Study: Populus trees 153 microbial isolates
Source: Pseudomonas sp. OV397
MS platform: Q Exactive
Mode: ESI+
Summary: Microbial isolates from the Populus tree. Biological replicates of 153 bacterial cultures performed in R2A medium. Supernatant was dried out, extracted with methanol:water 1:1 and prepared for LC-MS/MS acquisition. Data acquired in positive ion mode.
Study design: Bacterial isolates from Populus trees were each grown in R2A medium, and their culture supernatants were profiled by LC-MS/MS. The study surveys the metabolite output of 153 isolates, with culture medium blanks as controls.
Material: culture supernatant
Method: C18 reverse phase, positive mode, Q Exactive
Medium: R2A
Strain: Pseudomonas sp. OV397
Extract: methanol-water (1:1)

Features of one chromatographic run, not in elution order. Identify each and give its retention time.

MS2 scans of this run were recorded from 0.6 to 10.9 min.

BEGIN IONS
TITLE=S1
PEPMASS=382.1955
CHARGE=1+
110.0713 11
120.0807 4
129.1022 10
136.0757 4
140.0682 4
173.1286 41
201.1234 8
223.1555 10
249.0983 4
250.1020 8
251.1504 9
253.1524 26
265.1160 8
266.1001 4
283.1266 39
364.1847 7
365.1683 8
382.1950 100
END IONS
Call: Likely formula C16H29N3O6 ([M+Na]+, ion C16H29N3NaO6+). Retention 1.69 min.
Peak formulas, by exact mass: m/z 110.0713 C5H8N3+ | m/z 136.0757 C8H10NO+ | m/z 140.0682 C5H11NNaO2+ | m/z 173.1286 C8H17N2O2+ | m/z 201.1234 C9H17N2O3+ | m/z 249.0983 C11H16NNaO4+• | m/z 250.1020 C6H17N3NaO6+ | m/z 253.1524 C11H22N2NaO3+ | m/z 265.1160 C11H18N2NaO4+ | m/z 266.1001 C11H17NNaO5+ | m/z 283.1266 C11H20N2NaO5+ | m/z 364.1847 C16H27N3NaO5+ | m/z 365.1683 C16H26N2NaO6+ | m/z 382.1950 C16H29N3NaO6+ precursor

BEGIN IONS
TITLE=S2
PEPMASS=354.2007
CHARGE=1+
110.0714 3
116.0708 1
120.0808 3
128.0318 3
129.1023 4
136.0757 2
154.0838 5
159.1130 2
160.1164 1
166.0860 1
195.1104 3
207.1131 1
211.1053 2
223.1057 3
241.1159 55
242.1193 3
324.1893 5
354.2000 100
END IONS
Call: Likely formula C15H29N3O5 ([M+Na]+, ion C15H29N3NaO5+). Retention 2.31 min.
Peak formulas, by exact mass: m/z 110.0714 C5H8N3+ | m/z 128.0318 C3H7NNaO3+ | m/z 154.0838 C6H13NNaO2+ | m/z 159.1130 C7H15N2O2+ | m/z 195.1104 C8H16N2NaO2+ | m/z 223.1057 C9H16N2NaO3+ | m/z 241.1159 C9H18N2NaO4+ | m/z 324.1893 C14H27N3NaO4+ | m/z 354.2000 C15H29N3NaO5+ precursor

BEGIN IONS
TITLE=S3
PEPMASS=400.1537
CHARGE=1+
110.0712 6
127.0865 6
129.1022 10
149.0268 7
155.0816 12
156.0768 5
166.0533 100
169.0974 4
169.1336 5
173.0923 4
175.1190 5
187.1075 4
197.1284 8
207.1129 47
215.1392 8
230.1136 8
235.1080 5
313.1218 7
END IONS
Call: Likely formula C17H25N3O6S ([M+H]+, ion C17H26N3O6S+). Class: Polypeptides. Retention 0.66 min.
Peak formulas, by exact mass: m/z 110.0712 C5H8N3+ | m/z 127.0865 C6H11N2O+ | m/z 149.0268 C5H9O3S+ | m/z 155.0816 C7H11N2O2+ | m/z 156.0768 C6H10N3O2+ | m/z 166.0533 C5H12NO3S+ | m/z 169.0974 C8H13N2O2+ | m/z 169.1336 C9H17N2O+ | m/z 173.0923 C7H13N2O3+ | m/z 187.1075 C8H15N2O3+ | m/z 197.1284 C10H17N2O2+ | m/z 207.1129 C11H15N2O2+ | m/z 215.1392 C10H19N2O3+ | m/z 230.1136 C9H16N3O4+ | m/z 235.1080 C12H15N2O3+ | m/z 313.1218 C14H21N2O4S+
Candidates for C17H25N3O6S [M+H]+, with the chance of each: CS(=O)CCC(NC(=O)C(Cc1ccccc1)NC(=O)C(N)CO)C(=O)O (in silico) (0.16) | not listed (0.84)

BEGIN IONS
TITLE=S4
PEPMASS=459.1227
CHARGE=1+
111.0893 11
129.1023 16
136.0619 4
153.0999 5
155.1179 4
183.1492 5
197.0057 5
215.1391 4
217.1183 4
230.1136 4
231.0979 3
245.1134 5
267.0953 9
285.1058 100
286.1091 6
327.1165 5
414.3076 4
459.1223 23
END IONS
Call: Likely formula C16H24N2O12 ([M+Na]+, ion C16H24N2NaO12+). Retention 0.62 min.
Peak formulas, by exact mass: m/z 111.0893 C4H12N2Na+ | m/z 153.0999 C6H14N2NaO+ | m/z 155.1179 C8H15N2O+ | m/z 183.1492 C10H19N2O+ | m/z 197.0057 C6H6NaO6+ | m/z 217.1183 C9H17N2O4+ | m/z 245.1134 C10H17N2O5+ | m/z 267.0953 C10H16N2NaO5+ | m/z 285.1058 C10H18N2NaO6+ | m/z 327.1165 C12H20N2NaO7+ | m/z 459.1223 C16H24N2NaO12+ precursor
Candidates for C16H24N2O12 [M+Na]+, with the chance of each: Rhizoferrin, O=C(O)CC(O)(CC(=O)NCCCCNC(=O)CC(O)(CC(=O)O)C(=O)O)C(=O)O (0.11) | not listed (0.89)

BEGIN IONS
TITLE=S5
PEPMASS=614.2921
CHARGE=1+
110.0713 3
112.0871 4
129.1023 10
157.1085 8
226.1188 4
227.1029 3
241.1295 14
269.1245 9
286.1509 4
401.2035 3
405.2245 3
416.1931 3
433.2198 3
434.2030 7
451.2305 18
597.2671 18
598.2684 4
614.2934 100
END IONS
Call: Likely formula C29H39N7O8 ([M+H]+, ion C29H40N7O8+). Class: Polypeptides. Retention 1.99 min.
Peak formulas, by exact mass: m/z 110.0713 C5H8N3+ | m/z 112.0871 C5H10N3+ | m/z 157.1085 C6H13N4O+ | m/z 226.1188 C10H16N3O3+ | m/z 227.1029 C10H15N2O4+ | m/z 241.1295 C10H17N4O3+ | m/z 269.1245 C11H17N4O4+ | m/z 401.2035 C17H29N4O7+ | m/z 416.1931 C20H26N5O5+ | m/z 433.2198 C20H29N6O5+ | m/z 434.2030 C20H28N5O6+ | m/z 451.2305 C20H31N6O6+ | m/z 597.2671 C29H37N6O8+ | m/z 614.2934 C29H40N7O8+ precursor
Candidates for C29H39N7O8 [M+H]+, with the chance of each: N=C(N)NCCCC(N)C(=O)NC(CCC(=O)O)C(=O)NC(Cc1ccccc1)C(=O)NC(Cc1ccc(O)cc1)C(=O)O (in silico) (0.16) | not listed (0.84)

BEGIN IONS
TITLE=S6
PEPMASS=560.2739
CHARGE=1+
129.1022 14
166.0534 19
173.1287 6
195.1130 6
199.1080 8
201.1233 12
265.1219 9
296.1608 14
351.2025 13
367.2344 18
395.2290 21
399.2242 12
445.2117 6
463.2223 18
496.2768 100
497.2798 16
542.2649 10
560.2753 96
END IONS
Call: Likely formula C24H41N5O8S ([M+H]+, ion C24H42N5O8S+). Retention 0.66 min.
Peak formulas, by exact mass: m/z 166.0534 C5H12NO3S+ | m/z 173.1287 C8H17N2O2+ | m/z 195.1130 C10H15N2O2+ | m/z 199.1080 C9H15N2O3+ | m/z 201.1233 C9H17N2O3+ | m/z 296.1608 C14H22N3O4+ | m/z 395.2290 C19H31N4O5+ | m/z 399.2242 C18H31N4O6+ | m/z 445.2117 C19H33N4O6S+ | m/z 463.2223 C19H35N4O7S+ | m/z 496.2768 C23H38N5O7+ | m/z 542.2649 C24H40N5O7S+ | m/z 560.2753 C24H42N5O8S+ precursor
Candidates for C24H41N5O8S [M+H]+, with the chance of each: CC(C)C(NC(=O)C(NC(=O)C1CCCN1C(=O)C1CCCN1)C(C)O)C(=O)NC(CCS(C)=O)C(=O)O (in silico) (0.15) | not listed (0.85)

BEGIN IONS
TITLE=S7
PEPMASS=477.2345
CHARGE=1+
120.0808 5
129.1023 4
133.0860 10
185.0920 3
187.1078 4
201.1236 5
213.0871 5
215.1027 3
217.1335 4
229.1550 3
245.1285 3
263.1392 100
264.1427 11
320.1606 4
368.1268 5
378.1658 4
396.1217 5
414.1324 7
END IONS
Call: Likely formula C23H32N4O7 ([M+H]+, ion C23H33N4O7+). Retention 2.65 min.
Peak formulas, by exact mass: m/z 133.0860 C6H13O3+ | m/z 201.1236 C9H17N2O3+ | m/z 213.0871 C9H13N2O4+ | m/z 217.1335 C13H17N2O+ | m/z 263.1392 C14H19N2O3+ | m/z 378.1658 C18H24N3O6+
Candidates for C23H32N4O7 [M+H]+, with the chance of each: CC(C)C(N)C(=O)NC(CC(=O)O)C(=O)N1CCCC1C(=O)NC(Cc1ccccc1)C(=O)O (in silico) (0.07) | CC(C)(C)OC(=O)NCC(=O)NCC(=O)N1CCCC1C(=O)NC(Cc1ccccc1)C(=O)O (0.03) | not listed (0.90)

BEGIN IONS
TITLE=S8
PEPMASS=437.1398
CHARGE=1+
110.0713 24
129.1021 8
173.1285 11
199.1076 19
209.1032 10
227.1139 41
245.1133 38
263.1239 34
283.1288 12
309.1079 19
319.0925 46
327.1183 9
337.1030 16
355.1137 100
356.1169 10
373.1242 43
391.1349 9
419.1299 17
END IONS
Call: Likely formula C16H24N2O12 ([M+H]+, ion C16H25N2O12+). Class: Carboxylic acids and derivatives. Retention 0.78 min.
Peak formulas, by exact mass: m/z 173.1285 C8H17N2O2+ | m/z 199.1076 C9H15N2O3+ | m/z 245.1133 C10H17N2O5+ | m/z 263.1239 C10H19N2O6+ | m/z 283.1288 C13H19N2O5+ | m/z 309.1079 C14H17N2O6+ | m/z 319.0925 C15H15N2O6+ | m/z 327.1183 C14H19N2O7+ | m/z 337.1030 C15H17N2O7+ | m/z 355.1137 C15H19N2O8+ | m/z 373.1242 C15H21N2O9+ | m/z 391.1349 C15H23N2O10+ | m/z 419.1299 C16H23N2O11+
Candidates for C16H24N2O12 [M+H]+, with the chance of each: Rhizoferrin, O=C(O)CC(O)(CC(=O)NCCCCNC(=O)CC(O)(CC(=O)O)C(=O)O)C(=O)O (0.27) | O=C(CC(O)C(C(=O)O)C(=O)O)NCCCCNC(=O)CC(O)C(C(=O)O)C(=O)O (0.08) | not listed (0.65)

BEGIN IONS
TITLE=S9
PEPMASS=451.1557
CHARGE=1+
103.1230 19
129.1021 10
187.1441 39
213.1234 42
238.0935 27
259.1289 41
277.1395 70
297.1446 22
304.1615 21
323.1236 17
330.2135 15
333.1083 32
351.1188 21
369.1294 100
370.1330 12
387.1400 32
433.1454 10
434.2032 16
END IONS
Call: Likely formula C17H26N2O12 ([M+H]+, ion C17H27N2O12+). Class: Carboxylic acids and derivatives. Retention 0.72 min.
Peak formulas, by exact mass: m/z 103.1230 C5H15N2+ | m/z 187.1441 C9H19N2O2+ | m/z 213.1234 C10H17N2O3+ | m/z 259.1289 C11H19N2O5+ | m/z 277.1395 C11H21N2O6+ | m/z 297.1446 C14H21N2O5+ | m/z 323.1236 C15H19N2O6+ | m/z 333.1083 C16H17N2O6+ | m/z 351.1188 C16H19N2O7+ | m/z 369.1294 C16H21N2O8+ | m/z 387.1400 C16H23N2O9+ | m/z 433.1454 C17H25N2O11+
Candidates for C17H26N2O12 [M+H]+, with the chance of each: O=C(O)CC(O)(CC(=O)NCCCCCNC(=O)CC(O)(CC(=O)O)C(=O)O)C(=O)O (in silico) (0.13) | not listed (0.87)

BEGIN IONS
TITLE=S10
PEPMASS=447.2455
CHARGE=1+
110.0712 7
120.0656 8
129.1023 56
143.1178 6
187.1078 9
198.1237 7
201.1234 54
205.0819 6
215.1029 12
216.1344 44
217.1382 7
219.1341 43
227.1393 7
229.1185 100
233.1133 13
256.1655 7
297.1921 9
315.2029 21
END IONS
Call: Likely formula C19H34N4O8 ([M+H]+, ion C19H35N4O8+). Retention 0.68 min.
Peak formulas, by exact mass: m/z 110.0712 C5H8N3+ | m/z 143.1178 C7H15N2O+ | m/z 187.1078 C8H15N2O3+ | m/z 198.1237 C9H16N3O2+ | m/z 201.1234 C9H17N2O3+ | m/z 205.0819 C7H13N2O5+ | m/z 215.1029 C9H15N2O4+ | m/z 216.1344 C9H18N3O3+ | m/z 219.1341 C9H19N2O4+ | m/z 227.1393 C11H19N2O3+ | m/z 229.1185 C10H17N2O4+ | m/z 233.1133 C9H17N2O5+ | m/z 256.1655 C12H22N3O3+ | m/z 315.2029 C14H27N4O4+
